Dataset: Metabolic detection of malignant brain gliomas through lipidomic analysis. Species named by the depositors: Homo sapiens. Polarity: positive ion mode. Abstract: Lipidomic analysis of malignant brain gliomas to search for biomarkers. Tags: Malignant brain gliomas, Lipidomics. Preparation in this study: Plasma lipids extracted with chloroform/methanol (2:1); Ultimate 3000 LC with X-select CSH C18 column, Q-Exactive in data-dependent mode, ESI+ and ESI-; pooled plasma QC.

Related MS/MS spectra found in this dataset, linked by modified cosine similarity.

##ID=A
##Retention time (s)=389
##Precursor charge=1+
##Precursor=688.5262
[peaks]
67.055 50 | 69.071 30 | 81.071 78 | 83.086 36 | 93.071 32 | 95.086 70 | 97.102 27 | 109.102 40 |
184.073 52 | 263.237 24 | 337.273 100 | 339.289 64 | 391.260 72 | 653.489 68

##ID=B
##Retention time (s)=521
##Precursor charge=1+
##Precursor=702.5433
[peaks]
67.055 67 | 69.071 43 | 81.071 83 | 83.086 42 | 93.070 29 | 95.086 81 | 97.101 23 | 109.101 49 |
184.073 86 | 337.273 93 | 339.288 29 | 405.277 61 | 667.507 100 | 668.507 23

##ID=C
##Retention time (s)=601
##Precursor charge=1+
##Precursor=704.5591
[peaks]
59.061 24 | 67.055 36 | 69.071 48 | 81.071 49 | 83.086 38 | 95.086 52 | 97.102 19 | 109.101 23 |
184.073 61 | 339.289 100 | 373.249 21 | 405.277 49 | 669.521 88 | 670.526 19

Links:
C = B +H2 (2.016)
B = A +CH2 (14.017)

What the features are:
C: Level 3: PC O-31:1 | C39H78NO7P | [M+H]+.
B: Main product ions: 667.507 C39H72O6P+, 337.273 C21H37O3+, 81.071 C6H9+. Formula only (level 4): ion C39H77NO7P+; adduct uncertain.
A: Peaks explained: 391.260 C20H40O5P+, 337.273 C21H37O3+, 95.086 C7H11+, 81.071 C6H9+. Lipid: PC O-30:2 (C38H74NO7P, [M+H]+). Sum composition; the individual chains are not resolved.
